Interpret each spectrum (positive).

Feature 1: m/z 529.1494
Mz 255.065 Int 0.666 = C15H11O4+
Mz 267.065 Int 1.000 = C16H11O4+
Mz 385.107 Int 0.060
Mz 393.097 Int 0.250 = C22H17O7+ loss of C8H8O2
Mz 403.117 Int 0.111 = C24H19O6+ loss of C6H6O3
-> C30H25O9+; most likely C30H24O9 as [M+H]+. No structure assigned. (p = 0.96). Observed at 11.5 min.
Candidates for C30H24O9 [M+H]+, with the chance of each: 0.26 Mahuannin D, Oc1ccc(C2Oc3c(c(O)cc4c3C3CC(c5ccc(O)cc5)(Oc5cc(O)cc(O)c53)O4)CC2O)cc1; 0.06 Oc1ccc(C2Oc3c(cc(O)c4c3C3CC(c5ccc(O)cc5)(Oc5cc(O)cc(O)c53)O4)CC2O)cc1 (in silico); 0.68 something else

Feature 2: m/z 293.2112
Mz 81.070 Int 1.000 = C6H9+
Mz 83.085 Int 0.169 = C6H11+
Mz 91.054 Int 0.415 = C7H7+
Mz 93.069 Int 0.595 = C7H9+
Mz 95.049 Int 0.210 = C6H7O+ loss of C12H22O2
Mz 95.085 Int 0.541 = C7H11+ loss of C11H18O3
Mz 97.064 Int 0.276 = C6H9O+ loss of C12H20O2
Mz 97.101 Int 0.189 = C7H13+ loss of C11H16O3
Mz 105.069 Int 0.610 = C8H9+ loss of C10H20O3
Mz 107.049 Int 0.200 = C7H7O+ loss of C11H22O2
Mz 107.085 Int 0.820 = C8H11+ loss of C10H18O3
Mz 109.064 Int 0.412 = C7H9O+ loss of C11H20O2
Mz 109.101 Int 0.378 = C8H13+ loss of C10H16O3
Mz 117.069 Int 0.261 = C9H9+ loss of C9H20O3
Mz 119.085 Int 0.721 = C9H11+ loss of C9H18O3
Mz 121.101 Int 0.442 = C9H13+ loss of C9H16O3
Mz 123.080 Int 0.206 = C8H11O+ loss of C10H18O2
Mz 131.085 Int 0.422 = C10H11+ loss of C8H18O3
Mz 133.101 Int 0.674 = C10H13+ loss of C8H16O3
Mz 135.116 Int 0.231 = C10H15+ loss of C8H14O3
Mz 137.096 Int 0.186 = C9H13O+ loss of C9H16O2
Mz 145.101 Int 0.429 = C11H13+ loss of C7H16O3
Mz 147.117 Int 0.456 = C11H15+ loss of C7H14O3
Mz 149.096 Int 0.387 = C10H13O+ loss of C8H16O2
Mz 151.112 Int 0.357 = C10H15O+ loss of C8H14O2
Mz 159.116 Int 0.316 = C12H15+ loss of C6H14O3
Mz 163.111 Int 0.368 = C11H15O+ loss of C7H14O2
Mz 275.201 Int 0.339
-> Composition C18H29O3+; not identified further. (p = 1.00). Observed at 11.5 min.

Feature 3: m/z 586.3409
Mz 121.028 Int 0.069 = C7H5O2+
Mz 135.116 Int 0.046 = C10H15+
Mz 189.163 Int 0.131 = C14H21+
Mz 199.149 Int 0.088
Mz 203.142 Int 0.130 = C14H19O+
Mz 207.173 Int 0.216 = C14H23O+
Mz 297.114 Int 0.049 = C15H21O4S+
Mz 343.121 Int 0.089
Mz 397.167 Int 0.083 = C20H29O6S+ loss of C10H23NO2
Mz 425.275 Int 0.051
Mz 425.341 Int 1.000 = C29H45O2+ loss of CH7NO6S
Mz 443.350 Int 0.075 = C29H47O3+ loss of CH5NO5S
Mz 471.346 Int 0.416
Mz 523.308 Int 0.076 = C29H47O6S+ loss of CH5NO2
Mz 533.293 Int 0.075 = C30H45O6S+ loss of 2 H2O + NH3
-> C30H52NO8S+; most likely C30H48O8S as [M+NH4]+. No structure assigned. Class: Prenol lipids. (p = 0.97). Observed at 11.6 min.

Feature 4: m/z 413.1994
Mz 95.085 Int 0.068 = C7H11+
Mz 97.064 Int 0.572 = C6H9O+
Mz 109.064 Int 0.366 = C7H9O+
Mz 119.085 Int 0.086 = C9H11+
Mz 121.101 Int 0.063 = C9H13+
Mz 123.080 Int 0.066 = C8H11O+
Mz 145.100 Int 0.124 = C11H13+
Mz 147.116 Int 0.070 = C11H15+
Mz 159.116 Int 0.070 = C12H15+
Mz 171.116 Int 0.110 = C13H15+
Mz 173.132 Int 0.115 = C13H17+
Mz 175.147 Int 0.101 = C13H19+
Mz 187.147 Int 0.092 = C14H19+
Mz 189.163 Int 0.114 = C14H21+
Mz 197.132 Int 0.060 = C15H17+
Mz 201.163 Int 0.360 = C15H21+
Mz 211.147 Int 0.061 = C16H19+
Mz 213.163 Int 0.062 = C16H21+
Mz 215.179 Int 0.062 = C16H23+ loss of C5H10O6S
Mz 223.148 Int 0.058 = C17H19+ loss of C4H14O6S
Mz 229.159 Int 0.059 = C16H21O+ loss of C5H12O5S
Mz 239.178 Int 0.077 = C18H23+ loss of C3H10O6S
Mz 253.195 Int 0.189 = C19H25+ loss of C2H8O6S
Mz 271.205 Int 0.300 = C19H27O+ loss of C2H6O5S
Mz 279.210 Int 0.188
Mz 297.221 Int 0.563
Mz 315.232 Int 0.234 = C21H31O2+ loss of H2O4S
Mz 333.242 Int 1.000 = C21H33O3+ loss of SO3
-> C21H33O6S+; most likely C21H32O6S as [M+H]+. No structure assigned. Class: Steroids and steroid derivatives. (p = 0.99). Observed at 11.6 min.

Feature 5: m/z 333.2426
Mz 95.085 Int 0.122 = C7H11+
Mz 97.064 Int 1.000 = C6H9O+
Mz 109.064 Int 0.722 = C7H9O+
Mz 119.085 Int 0.148 = C9H11+
Mz 121.101 Int 0.079 = C9H13+
Mz 123.080 Int 0.151 = C8H11O+
Mz 131.085 Int 0.074
Mz 133.101 Int 0.144 = C10H13+
Mz 145.101 Int 0.192 = C11H13+ loss of C10H20O3
Mz 147.116 Int 0.161 = C11H15+ loss of C10H18O3
Mz 157.101 Int 0.078 = C12H13+ loss of C9H20O3
Mz 159.116 Int 0.184 = C12H15+ loss of C9H18O3
Mz 171.116 Int 0.143 = C13H15+ loss of C8H18O3
Mz 173.132 Int 0.212 = C13H17+ loss of C8H16O3
Mz 175.148 Int 0.135 = C13H19+ loss of C8H14O3
Mz 185.131 Int 0.071 = C14H17+ loss of C7H16O3
Mz 187.148 Int 0.124 = C14H19+ loss of C7H14O3
Mz 189.163 Int 0.133 = C14H21+ loss of C7H12O3
Mz 197.132 Int 0.097
Mz 201.163 Int 0.405 = C15H21+ loss of C6H12O3
Mz 211.148 Int 0.081
Mz 213.163 Int 0.086 = C16H21+ loss of C5H12O3
Mz 229.158 Int 0.080 = C16H21O+ loss of C5H12O2
Mz 253.195 Int 0.169 = C19H25+ loss of C2H8O3
Mz 271.205 Int 0.171 = C19H27O+ loss of C2H6O2
Mz 279.210 Int 0.126 = C21H27+ loss of 3 H2O
Mz 297.221 Int 0.263 = C21H29O+ loss of 2 H2O
Mz 333.243 Int 0.109 = C21H33O3+ (precursor)
-> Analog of 17alpha-hydroxyprogesterone (CC(=O)C1(O)CCC2C3CC=C4CC(=O)CCC4(C)C3CCC21C); mass difference +2.0157, +H2. That gives C21H32O3 ([M+H]+). Reads as two more hydrogens (a reduced form). The link is tentative. Possibly an in-source product of scan 4. Observed at 11.6 min.

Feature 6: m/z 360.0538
Mz 153.018 Int 0.097 = C7H5O4+
Mz 166.054 Int 0.047
Mz 194.026 Int 0.051 = C9H8NO2S+ loss of C8H6O4
Mz 208.042 Int 1.000 = C10H10NO2S+ loss of C7H4O4
Mz 218.998 Int 0.105
Mz 234.022 Int 0.850 = C11H8NO3S+ loss of C6H6O3
Mz 265.270 Int 0.048
Mz 279.801 Int 0.052
Mz 342.044 Int 0.118
Mz 360.055 Int 0.153 = C17H14NO6S+ (precursor)
-> C17H14NO6S+; most likely C17H13NO6S as [M+H]+. No structure assigned. (p = 0.97). Observed at 11.6 min.

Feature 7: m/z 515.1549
Mz 145.028 Int 0.116 = C9H5O2+
Mz 177.055 Int 1.000 = C10H9O3+
-> Composition C26H27O11+; not identified further. (p = 0.98). Observed at 11.6 min.

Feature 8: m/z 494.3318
Mz 85.028 Int 0.070 = C4H5O2+
Mz 86.895 Int 0.049
Mz 214.943 Int 0.054
Mz 278.249 Int 0.082
Mz 296.258 Int 0.164 = C18H34NO2+ loss of C6H14O7
Mz 314.269 Int 1.000 = C18H36NO3+ loss of C6H12O6
Mz 332.280 Int 0.851
Mz 356.281 Int 0.086
Mz 374.292 Int 0.056
Mz 395.102 Int 0.065
-> C24H48NO9+; most likely C24H47NO9 as [M+H]+. No structure assigned. (p = 0.96). Observed at 11.7 min.

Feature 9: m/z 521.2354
Mz 123.889 Int 0.054
Mz 245.063 Int 0.110 = C8H14NaO7+
Mz 289.053 Int 1.000 = C9H14NaO9+
Mz 435.236 Int 0.145 = C24H35O7+ loss of CH3NaO3
Mz 477.246 Int 0.797
Mz 521.236 Int 0.480 = C25H38NaO10+ (precursor)
-> C25H38NaO10+; most likely C25H38O10 as [M+Na]+. No structure assigned. (p = 0.98). Observed at 11.7 min.

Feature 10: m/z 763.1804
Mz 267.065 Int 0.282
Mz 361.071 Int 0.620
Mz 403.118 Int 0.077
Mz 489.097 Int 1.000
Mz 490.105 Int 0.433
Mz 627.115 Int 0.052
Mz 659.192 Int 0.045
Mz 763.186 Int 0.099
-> Not annotated. Observed at 11.7 min.

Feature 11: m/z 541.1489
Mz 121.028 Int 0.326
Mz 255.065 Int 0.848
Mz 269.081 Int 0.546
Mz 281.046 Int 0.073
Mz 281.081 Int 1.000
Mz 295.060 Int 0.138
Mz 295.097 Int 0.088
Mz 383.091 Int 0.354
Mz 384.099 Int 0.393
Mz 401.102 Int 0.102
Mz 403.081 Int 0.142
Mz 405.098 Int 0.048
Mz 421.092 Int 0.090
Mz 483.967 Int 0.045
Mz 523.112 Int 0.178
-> Not annotated. Observed at 11.7 min.

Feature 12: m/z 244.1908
Mz 81.069 Int 0.547 = C6H9+ loss of C7H17NO3
Mz 83.085 Int 0.581 = C6H11+ loss of C7H15NO3
Mz 86.060 Int 0.093 = C4H8NO+ loss of C9H18O2
Mz 91.054 Int 0.077 = C7H7+ loss of C6H19NO3
Mz 93.069 Int 0.303 = C7H9+ loss of C6H17NO3
Mz 95.085 Int 0.583 = C7H11+ loss of C6H15NO3
Mz 96.081 Int 0.086 = C6H10N+ loss of C7H16O3
Mz 97.064 Int 0.183 = C6H9O+ loss of C7H17NO2
Mz 97.101 Int 0.481 = C7H13+ loss of C6H13NO3
Mz 100.075 Int 0.132 = C5H10NO+ loss of C8H16O2
Mz 107.085 Int 0.475 = C8H11+ loss of C5H15NO3
Mz 109.101 Int 0.154 = C8H13+ loss of C5H13NO3
Mz 110.096 Int 0.109 = C7H12N+ loss of C6H14O3
Mz 111.080 Int 0.196 = C7H11O+ loss of C6H15NO2
Mz 114.091 Int 0.140 = C6H12NO+ loss of C7H14O2
Mz 121.101 Int 0.514 = C9H13+ loss of C4H13NO3
Mz 124.112 Int 0.182 = C8H14N+ loss of C5H12O3
Mz 125.096 Int 0.107 = C8H13O+ loss of C5H13NO2
Mz 131.085 Int 0.140 = C10H11+ loss of C3H15NO3
Mz 135.116 Int 0.109 = C10H15+ loss of C3H11NO3
Mz 138.128 Int 0.130 = C9H16N+ loss of C4H10O3
Mz 156.174 Int 0.088 = C10H22N+ loss of C3H4O3
Mz 163.148 Int 0.477 = C12H19+ loss of CH7NO3
Mz 173.133 Int 0.128 = C13H17+ loss of H9NO3
Mz 180.175 Int 1.000 = C12H22N+ loss of CH2O2 + H2O
Mz 181.158 Int 0.100 = C12H21O+ loss of CH5NO2
Mz 198.186 Int 0.059
Mz 226.181 Int 0.096
-> Composition C13H26NO3+; not identified further. Class: Fatty Acyls. (p = 1.00). Observed at 11.9 min.

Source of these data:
Sample origin: Sorghum bicolor
Instrument: Orbitrap Fusion
Material: root
Strain: accession PI56
Method: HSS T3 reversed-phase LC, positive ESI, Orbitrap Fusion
Study: Sorghum Root Metabolomics
Accession: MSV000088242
